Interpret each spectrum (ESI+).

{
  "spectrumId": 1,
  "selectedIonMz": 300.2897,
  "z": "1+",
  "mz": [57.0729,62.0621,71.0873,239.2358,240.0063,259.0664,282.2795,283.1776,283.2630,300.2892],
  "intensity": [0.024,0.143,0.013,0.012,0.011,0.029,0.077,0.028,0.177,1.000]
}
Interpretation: Ion C18H38NO2+, likely [M+H]+ of C18H37NO2; structure open. Likely class: Organonitrogen compounds. (p = 0.99). Retention 2.4 min.
Ranked candidates for C18H37NO2 [M+H]+: Palmitoylethanolamide, CCCCCCCCCCCCCCCC(=O)NCCO (30%); 2-aminoethyl hexadecanoate, CCCCCCCCCCCCCCCC(=O)OCCN (5%); something else (65%)
Peak formulas, by exact mass: m/z 282.2795 C18H36NO+ (loss of H2O); m/z 283.2630 C18H35O2+ (loss of NH3); m/z 300.2892 precursor

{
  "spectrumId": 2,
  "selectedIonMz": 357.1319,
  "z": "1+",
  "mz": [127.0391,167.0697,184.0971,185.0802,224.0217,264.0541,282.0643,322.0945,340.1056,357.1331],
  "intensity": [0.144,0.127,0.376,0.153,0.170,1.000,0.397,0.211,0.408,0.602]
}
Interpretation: [M+NH4]+ of topiramate (C12H21NO8S); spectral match. O1C(C)(C)OC2C3OC(C)(C)OC3COC12COS(N)(=O)=O Regioisomers cannot be ruled out by MS2. (Organoheterocyclic compounds / Dioxolopyrans). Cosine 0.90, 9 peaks. Retention 0.4 min.
Peak formulas, by exact mass: m/z 127.0391 C6H7O3+; m/z 167.0697 C9H11O3+; m/z 184.0971 C9H14NO3+; m/z 185.0802 C9H13O4+; m/z 224.0217 C6H10NO6S+; m/z 264.0541 C9H14NO6S+ (loss of C3H11NO2); m/z 282.0643 C9H16NO7S+ (loss of C3H9NO); m/z 322.0945 C12H20NO7S+ (loss of H2O + NH3); m/z 340.1056 C12H22NO8S+ (loss of NH3); m/z 357.1331 precursor

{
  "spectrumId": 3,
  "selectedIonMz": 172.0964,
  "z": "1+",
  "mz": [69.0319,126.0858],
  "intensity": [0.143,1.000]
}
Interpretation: Formula only (level 4): C8H13NO3, [M+H]+. Retention 0.3 min.

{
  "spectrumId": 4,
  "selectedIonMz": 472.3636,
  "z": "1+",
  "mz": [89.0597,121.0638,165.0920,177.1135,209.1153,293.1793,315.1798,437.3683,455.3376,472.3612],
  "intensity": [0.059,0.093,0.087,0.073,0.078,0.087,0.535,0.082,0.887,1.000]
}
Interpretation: Ion C26H50NO6+, likely [M+NH4]+ of C26H46O6; structure open. Likely class: Benzene and substituted derivatives. (p = 0.94). Retention 1.8 min.
Peak formulas, by exact mass: m/z 165.0920 C10H13O2+; m/z 315.1798 C16H27O6+; m/z 455.3376 C26H47O6+ (loss of NH3); m/z 472.3612 precursor

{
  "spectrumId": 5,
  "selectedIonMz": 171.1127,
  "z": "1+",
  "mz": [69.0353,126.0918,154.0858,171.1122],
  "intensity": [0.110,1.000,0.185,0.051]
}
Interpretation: [M+H]+ of Levetiracetam (C8H14N2O2); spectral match. CCC(C(N)=O)N1CCCC1=O. Belongs to Organic acids and derivatives / Carboxylic acids and derivatives. Retention 0.4 min.
Peak formulas, by exact mass: m/z 126.0918 C7H12NO+ (loss of CH3NO); m/z 154.0858 C8H12NO2+ (loss of NH3); m/z 171.1122 precursor

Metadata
Organism: Homo sapiens
Method: positive mode QTOF
Material: fasted plasma
Clinical group: bipolar disorder (type I)
Project: Metabolomics Workbench ST000664 - GNPS - Nutritional Psychiatric Illness Studies
